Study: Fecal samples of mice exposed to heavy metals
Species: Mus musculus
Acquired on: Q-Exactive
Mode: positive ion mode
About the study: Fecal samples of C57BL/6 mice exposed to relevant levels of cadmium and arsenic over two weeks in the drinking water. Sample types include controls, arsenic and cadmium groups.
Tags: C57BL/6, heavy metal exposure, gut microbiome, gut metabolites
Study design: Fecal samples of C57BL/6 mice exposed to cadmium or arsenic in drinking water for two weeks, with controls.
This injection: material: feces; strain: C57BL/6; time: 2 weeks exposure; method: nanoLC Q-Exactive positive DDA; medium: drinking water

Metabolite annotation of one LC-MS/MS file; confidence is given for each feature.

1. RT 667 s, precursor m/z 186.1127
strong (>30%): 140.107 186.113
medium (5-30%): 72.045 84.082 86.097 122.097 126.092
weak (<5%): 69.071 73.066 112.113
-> Likely formula C9H15NO3 ([M+H]+, ion C9H16NO3+). Likely class: Carboxylic acids and derivatives.
Fragment ions: m/z 69.071 C5H9+; m/z 72.045 C3H6NO+; m/z 84.082 C5H10N+; m/z 86.097 C5H12N+; m/z 112.113 C7H14N+ (loss of C2H2O3); m/z 122.097 C8H12N+ (loss of CH2O2 + H2O); m/z 126.092 C7H12NO+ (loss of C2H4O2); m/z 140.107 C8H14NO+ (loss of CH2O2); m/z 186.113 precursor

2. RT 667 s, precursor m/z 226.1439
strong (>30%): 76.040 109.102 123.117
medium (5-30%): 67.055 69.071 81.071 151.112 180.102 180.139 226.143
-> The ion is C12H20NO3+. Likely class: Carboxylic acids and derivatives.
Fragment ions: m/z 67.055 C5H7+; m/z 69.071 C5H9+; m/z 76.040 C2H6NO2+; m/z 81.071 C6H9+; m/z 109.102 C8H13+; m/z 123.117 C9H15+; m/z 151.112 C10H15O+ (loss of C2H5NO2); m/z 180.102 C10H14NO2+ (loss of C2H6O); m/z 180.139 C11H18NO+ (loss of CH2O2); m/z 226.143 precursor

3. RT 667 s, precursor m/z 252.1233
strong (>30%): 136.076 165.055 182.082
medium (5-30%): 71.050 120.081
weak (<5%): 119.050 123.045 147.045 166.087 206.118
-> [M+H]+ of Tyr-C4:0 (C13H17NO4); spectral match. c1cc(CC(NC(=O)CCC)C(=O)O)ccc1O.
Fragment ions: m/z 71.050 C4H7O+ (*C(=O)CCC); m/z 119.050 C8H7O+; m/z 120.081 C8H10N+ phenylalanine immonium; m/z 123.045 C7H7O2+; m/z 136.076 C8H10NO+ tyrosine immonium; m/z 147.045 C9H7O2+; m/z 165.055 C9H9O3+ (*C(Cc1ccc(O)cc1)C(=O)O); m/z 166.087 C9H12NO2+ (loss of C4H6O2); m/z 182.082 C9H12NO3+ (*NC(Cc1ccc(O)cc1)C(=O)O); m/z 206.118 C12H16NO2+ (loss of CH2O2)

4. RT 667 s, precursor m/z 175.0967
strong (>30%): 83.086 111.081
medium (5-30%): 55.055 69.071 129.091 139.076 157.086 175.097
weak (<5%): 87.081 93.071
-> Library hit: Suberic acid; C8H14O4; [M+H]+; O=C(O)CCCCCCC(=O)O. Shorthand FA 8:1;O2. Compound class: Lipids and lipid-like molecules > Fatty Acyls.
Fragment ions: m/z 55.055 C4H7+; m/z 69.071 C5H9+; m/z 83.086 C6H11+ (loss of C2H4O4); m/z 87.081 C5H11O+ (loss of C3H4O3); m/z 93.071 C7H9+ (loss of CH6O4); m/z 111.081 C7H11O+ (loss of CH2O2 + H2O); m/z 129.091 C7H13O2+ (loss of CH2O2); m/z 139.076 C8H11O2+ (loss of 2 H2O); m/z 157.086 C8H13O3+ (loss of H2O); m/z 175.097 precursor

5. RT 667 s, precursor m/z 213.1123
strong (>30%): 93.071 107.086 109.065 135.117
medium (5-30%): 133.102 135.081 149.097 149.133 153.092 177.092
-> The ion is C11H17O4+.
Fragment ions: m/z 93.071 C7H9+; m/z 107.086 C8H11+; m/z 109.065 C7H9O+; m/z 133.102 C10H13+ (loss of CH4O4); m/z 135.081 C9H11O+ (loss of C2H6O3); m/z 135.117 C10H15+ (loss of CH2O4); m/z 149.097 C10H13O+ (loss of CH2O2 + H2O); m/z 153.092 C9H13O2+ (loss of C2H4O2); m/z 177.092 C11H13O2+ (loss of 2 H2O)

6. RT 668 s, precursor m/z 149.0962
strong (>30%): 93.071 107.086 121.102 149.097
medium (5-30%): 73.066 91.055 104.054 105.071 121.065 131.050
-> The ion is C10H13O+.
Fragment ions: m/z 73.066 C4H9O+ (loss of C6H4); m/z 91.055 C7H7+ (loss of C3H6O); m/z 93.071 C7H9+ (loss of C3H4O); m/z 105.071 C8H9+ (loss of C2H4O); m/z 107.086 C8H11+ (loss of C2H2O); m/z 121.065 C8H9O+ (loss of C2H4); m/z 121.102 C9H13+ (loss of CO); m/z 149.097 precursor

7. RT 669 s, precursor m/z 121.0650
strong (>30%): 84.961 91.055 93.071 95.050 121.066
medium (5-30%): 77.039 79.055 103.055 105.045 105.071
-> The ion is C8H9O+.
Fragment ions: m/z 77.039 C6H5+ (loss of C2H4O); m/z 79.055 C6H7+ (loss of C2H2O); m/z 91.055 C7H7+ (loss of CH2O); m/z 93.071 C7H9+ (loss of CO); m/z 95.050 C6H7O+ (loss of C2H2); m/z 103.055 C8H7+ (loss of H2O); m/z 121.066 precursor

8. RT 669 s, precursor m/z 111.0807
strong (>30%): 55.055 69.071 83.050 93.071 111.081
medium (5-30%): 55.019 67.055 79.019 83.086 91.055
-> The ion is C7H11O+. Possibly formed in the source.
Fragment ions: m/z 55.019 C3H3O+ (loss of C4H8); m/z 55.055 C4H7+ (loss of C3H4O); m/z 67.055 C5H7+ (loss of C2H4O); m/z 69.071 C5H9+ (loss of C2H2O); m/z 83.050 C5H7O+ (loss of C2H4); m/z 83.086 C6H11+ (loss of CO); m/z 93.071 C7H9+ (loss of H2O); m/z 111.081 precursor

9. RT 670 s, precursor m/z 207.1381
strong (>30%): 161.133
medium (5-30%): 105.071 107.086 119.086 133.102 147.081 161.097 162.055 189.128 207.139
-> The ion is C13H19O2+.
Fragment ions: m/z 105.071 C8H9+; m/z 107.086 C8H11+; m/z 119.086 C9H11+ (loss of C4H8O2); m/z 133.102 C10H13+ (loss of C3H6O2); m/z 147.081 C10H11O+ (loss of C3H8O); m/z 161.097 C11H13O+ (loss of C2H6O); m/z 161.133 C12H17+ (loss of CH2O2); m/z 189.128 C13H17O+ (loss of H2O); m/z 207.139 precursor

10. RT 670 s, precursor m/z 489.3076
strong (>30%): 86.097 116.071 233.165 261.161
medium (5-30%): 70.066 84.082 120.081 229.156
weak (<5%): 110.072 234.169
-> The ion is C26H41N4O5+. Likely class: Polypeptides.
Fragment ions: m/z 70.066 C4H8N+; m/z 84.082 C5H10N+; m/z 86.097 C5H12N+; m/z 116.071 C5H10NO2+; m/z 120.081 C8H10N+; m/z 229.156 C11H21N2O3+; m/z 233.165 C14H21N2O+; m/z 261.161 C15H21N2O2+

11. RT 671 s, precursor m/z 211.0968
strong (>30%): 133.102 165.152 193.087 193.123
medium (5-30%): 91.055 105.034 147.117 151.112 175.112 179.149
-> Likely formula C11H14O4 ([M+H]+, ion C11H15O4+).
Fragment ions: m/z 91.055 C7H7+; m/z 105.034 C7H5O+; m/z 133.102 C10H13+ (loss of CH2O4); m/z 193.087 C11H13O3+ (loss of H2O)

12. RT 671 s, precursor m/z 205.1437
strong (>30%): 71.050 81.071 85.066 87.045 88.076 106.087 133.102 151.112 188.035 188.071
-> The ion is C10H21O4+.
Fragment ions: m/z 71.050 C4H7O+; m/z 81.071 C6H9+; m/z 85.066 C5H9O+; m/z 87.045 C4H7O2+; m/z 133.102 C10H13+ (loss of H8O4); m/z 151.112 C10H15O+ (loss of 3 H2O)

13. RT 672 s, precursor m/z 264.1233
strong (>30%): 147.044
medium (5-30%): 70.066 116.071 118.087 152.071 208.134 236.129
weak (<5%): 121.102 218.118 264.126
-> Likely formula C14H17NO4 ([M+H]+, ion C14H18NO4+).
Fragment ions: m/z 70.066 C4H8N+; m/z 116.071 C5H10NO2+; m/z 118.087 C5H12NO2+; m/z 147.044 C9H7O2+; m/z 152.071 C8H10NO2+; m/z 208.134 C12H18NO2+ (loss of C2O2); m/z 236.129 C13H18NO3+ (loss of CO); m/z 264.126 precursor

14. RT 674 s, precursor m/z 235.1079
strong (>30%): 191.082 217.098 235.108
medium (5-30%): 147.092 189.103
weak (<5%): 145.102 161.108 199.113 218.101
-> The ion is C12H15N2O3+.
Fragment ions: m/z 147.092 C9H11N2+ (loss of C3H4O3); m/z 189.103 C11H13N2O+ (loss of CH2O2); m/z 191.082 C10H11N2O2+ (loss of C2H4O); m/z 217.098 C12H13N2O2+ (loss of H2O); m/z 235.108 precursor

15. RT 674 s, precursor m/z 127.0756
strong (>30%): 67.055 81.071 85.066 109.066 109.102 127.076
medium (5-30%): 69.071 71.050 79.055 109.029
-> The ion is C7H11O2+.
Fragment ions: m/z 67.055 C5H7+ (loss of C2H4O2); m/z 69.071 C5H9+ (loss of C2H2O2); m/z 71.050 C4H7O+ (loss of C3H4O); m/z 79.055 C6H7+ (loss of CH4O2); m/z 81.071 C6H9+ (loss of CH2O2); m/z 85.066 C5H9O+ (loss of C2H2O); m/z 109.066 C7H9O+ (loss of H2O); m/z 127.076 precursor

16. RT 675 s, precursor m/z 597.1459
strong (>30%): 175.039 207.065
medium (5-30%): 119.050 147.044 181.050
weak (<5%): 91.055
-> Best ion formula, uncertain: C26H29O16+. Likely class: Organooxygen compounds.
Fragment ions: m/z 119.050 C8H7O+; m/z 147.044 C9H7O2+; m/z 175.039 C10H7O3+; m/z 181.050 C9H9O4+; m/z 207.065 C11H11O4+

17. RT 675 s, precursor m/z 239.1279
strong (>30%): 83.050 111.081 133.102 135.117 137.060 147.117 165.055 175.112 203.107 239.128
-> Level 4: C13H18O4 | [M+H]+.
Fragment ions: m/z 83.050 C5H7O+; m/z 111.081 C7H11O+; m/z 133.102 C10H13+; m/z 135.117 C10H15+; m/z 137.060 C8H9O2+; m/z 147.117 C11H15+ (loss of C2H4O4); m/z 165.055 C9H9O3+ (loss of C4H10O); m/z 175.112 C12H15O+ (loss of CH2O2 + H2O); m/z 203.107 C13H15O2+ (loss of 2 H2O); m/z 239.128 precursor

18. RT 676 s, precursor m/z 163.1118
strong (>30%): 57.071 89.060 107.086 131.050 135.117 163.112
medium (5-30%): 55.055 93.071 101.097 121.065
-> The ion is C11H15O+. Possibly formed in the source.
Fragment ions: m/z 55.055 C4H7+; m/z 57.071 C4H9+; m/z 93.071 C7H9+ (loss of C4H6O); m/z 107.086 C8H11+ (loss of C3H4O); m/z 121.065 C8H9O+ (loss of C3H6); m/z 135.117 C10H15+ (loss of CO); m/z 163.112 precursor

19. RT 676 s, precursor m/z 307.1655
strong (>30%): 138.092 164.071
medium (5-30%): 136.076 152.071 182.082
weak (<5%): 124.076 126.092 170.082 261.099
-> The ion is C16H23N2O4+.
Fragment ions: m/z 126.092 C7H12NO+; m/z 136.076 C8H10NO+; m/z 138.092 C8H12NO+; m/z 152.071 C8H10NO2+; m/z 164.071 C9H10NO2+; m/z 182.082 C9H12NO3+

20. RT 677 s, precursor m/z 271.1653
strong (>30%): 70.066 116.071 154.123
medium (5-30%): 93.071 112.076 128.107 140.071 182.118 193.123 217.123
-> Likely formula C13H22N2O4 ([M+H]+, ion C13H23N2O4+). Likely class: Carboxylic acids and derivatives.
Fragment ions: m/z 70.066 C4H8N+; m/z 93.071 C7H9+; m/z 112.076 C6H10NO+; m/z 116.071 C5H10NO2+; m/z 128.107 C7H14NO+; m/z 140.071 C7H10NO2+; m/z 154.123 C9H16NO+; m/z 182.118 C10H16NO2+ (loss of C3H7NO2); m/z 193.123 C12H17O2+ (loss of CH6N2O2)

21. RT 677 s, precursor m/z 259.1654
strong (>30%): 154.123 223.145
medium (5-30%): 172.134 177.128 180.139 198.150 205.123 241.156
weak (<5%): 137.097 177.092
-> Likely formula C12H22N2O4 ([M+H]+, ion C12H23N2O4+). Likely class: Fatty Acyls.
Fragment ions: m/z 137.097 C9H13O+; m/z 154.123 C9H16NO+; m/z 172.134 C9H18NO2+ (loss of C3H5NO2); m/z 177.092 C11H13O2+ (loss of CH10N2O2); m/z 180.139 C11H18NO+ (loss of CH5NO3); m/z 198.150 C11H20NO2+ (loss of CH3NO2); m/z 223.145 C12H19N2O2+ (loss of 2 H2O); m/z 241.156 C12H21N2O3+ (loss of H2O)

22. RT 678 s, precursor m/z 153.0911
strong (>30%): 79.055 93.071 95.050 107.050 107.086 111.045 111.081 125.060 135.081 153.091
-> The ion is C9H13O2+. Possibly formed in the source.
Fragment ions: m/z 79.055 C6H7+ (loss of C3H6O2); m/z 93.071 C7H9+ (loss of C2H4O2); m/z 95.050 C6H7O+ (loss of C3H6O); m/z 107.050 C7H7O+ (loss of C2H6O); m/z 107.086 C8H11+ (loss of CH2O2); m/z 111.045 C6H7O2+ (loss of C3H6); m/z 111.081 C7H11O+ (loss of C2H2O); m/z 125.060 C7H9O2+ (loss of C2H4); m/z 135.081 C9H11O+ (loss of H2O); m/z 153.091 precursor

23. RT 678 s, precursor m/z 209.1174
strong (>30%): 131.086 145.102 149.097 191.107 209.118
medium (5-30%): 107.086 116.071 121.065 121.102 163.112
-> Precursor ion composition C12H17O3+; no structure assigned.
Fragment ions: m/z 107.086 C8H11+; m/z 121.065 C8H9O+ (loss of C4H8O2); m/z 121.102 C9H13+ (loss of C3H4O3); m/z 131.086 C10H11+ (loss of C2H6O3); m/z 145.102 C11H13+ (loss of CH2O2 + H2O); m/z 149.097 C10H13O+ (loss of C2H4O2); m/z 163.112 C11H15O+ (loss of CH2O2); m/z 191.107 C12H15O2+ (loss of H2O); m/z 209.118 precursor

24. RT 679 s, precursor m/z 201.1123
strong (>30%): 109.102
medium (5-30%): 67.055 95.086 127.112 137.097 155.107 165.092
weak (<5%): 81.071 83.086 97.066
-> The ion is C10H17O4+. Possibly formed in the source.
Fragment ions: m/z 67.055 C5H7+; m/z 83.086 C6H11+; m/z 95.086 C7H11+; m/z 109.102 C8H13+ (loss of C2H4O4); m/z 127.112 C8H15O+ (loss of C2H2O3); m/z 137.097 C9H13O+ (loss of CH2O2 + H2O); m/z 155.107 C9H15O2+ (loss of CH2O2); m/z 165.092 C10H13O2+ (loss of 2 H2O)

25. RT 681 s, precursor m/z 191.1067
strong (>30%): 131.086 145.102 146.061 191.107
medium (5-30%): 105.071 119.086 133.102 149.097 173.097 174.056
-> The ion is C12H15O2+. Co-elutes with 23, which gives this ion as a fragment: possibly formed in the source.
Fragment ions: m/z 105.071 C8H9+ (loss of C4H6O2); m/z 119.086 C9H11+ (loss of C3H4O2); m/z 131.086 C10H11+ (loss of C2H4O2); m/z 133.102 C10H13+ (loss of C2H2O2); m/z 145.102 C11H13+ (loss of CH2O2); m/z 149.097 C10H13O+ (loss of C2H2O); m/z 173.097 C12H13O+ (loss of H2O); m/z 191.107 precursor

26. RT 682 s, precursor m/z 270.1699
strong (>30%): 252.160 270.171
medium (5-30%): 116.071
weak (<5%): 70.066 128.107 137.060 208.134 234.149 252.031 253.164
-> The ion is C14H24NO4+.
Fragment ions: m/z 116.071 C5H10NO2+; m/z 234.149 C14H20NO2+ (loss of 2 H2O); m/z 252.160 C14H22NO3+ (loss of H2O); m/z 270.171 precursor

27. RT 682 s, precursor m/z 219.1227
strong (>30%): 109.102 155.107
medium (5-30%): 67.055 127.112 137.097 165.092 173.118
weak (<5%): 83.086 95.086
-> Likely formula C10H18O5 ([M+H]+, ion C10H19O5+).
Candidates for C10H18O5 [M+H]+, with the chance of each: 2-Hydroxydecanedioic acid, O=C(O)CCCCCCCC(O)C(=O)O (44%); other (56%)
Fragment ions: m/z 67.055 C5H7+; m/z 109.102 C8H13+; m/z 127.112 C8H15O+ (loss of C2H4O4); m/z 137.097 C9H13O+ (loss of CH6O4); m/z 155.107 C9H15O2+ (loss of CH2O2 + H2O); m/z 165.092 C10H13O2+ (loss of 3 H2O); m/z 173.118 C9H17O3+ (loss of CH2O2)

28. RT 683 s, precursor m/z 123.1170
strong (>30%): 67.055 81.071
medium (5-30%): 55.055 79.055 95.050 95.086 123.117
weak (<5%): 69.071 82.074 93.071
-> The ion is C9H15+.
Fragment ions: m/z 55.055 C4H7+ (loss of C5H8); m/z 67.055 C5H7+ (loss of C4H8); m/z 79.055 C6H7+ (loss of C3H8); m/z 81.071 C6H9+ (loss of C3H6); m/z 95.086 C7H11+ (loss of C2H4); m/z 123.117 precursor

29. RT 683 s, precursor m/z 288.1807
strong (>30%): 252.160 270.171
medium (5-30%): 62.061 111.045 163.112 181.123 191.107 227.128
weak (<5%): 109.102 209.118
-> Likely formula C14H25NO5 ([M+H]+, ion C14H26NO5+).
Candidates for C14H25NO5 [M+H]+, with the chance of each: O=C(O)CCCCCCCC(=O)CCC(=O)NCCO (16%); other (84%)
Fragment ions: m/z 62.061 C2H8NO+; m/z 111.045 C6H7O2+; m/z 163.112 C11H15O+; m/z 181.123 C11H17O2+; m/z 191.107 C12H15O2+ (loss of C2H11NO3); m/z 209.118 C12H17O3+ (loss of C2H9NO2); m/z 227.128 C12H19O4+ (loss of C2H7NO); m/z 252.160 C14H22NO3+ (loss of 2 H2O); m/z 270.171 C14H24NO4+ (loss of H2O)

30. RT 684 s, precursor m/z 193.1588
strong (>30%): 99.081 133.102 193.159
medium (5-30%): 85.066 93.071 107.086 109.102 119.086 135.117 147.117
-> The ion is C13H21O+.
Fragment ions: m/z 85.066 C5H9O+; m/z 93.071 C7H9+; m/z 99.081 C6H11O+ (loss of C7H10); m/z 107.086 C8H11+ (loss of C5H10O); m/z 109.102 C8H13+ (loss of C5H8O); m/z 119.086 C9H11+ (loss of C4H10O); m/z 133.102 C10H13+ (loss of C3H8O); m/z 135.117 C10H15+ (loss of C3H6O); m/z 147.117 C11H15+ (loss of C2H6O); m/z 193.159 precursor
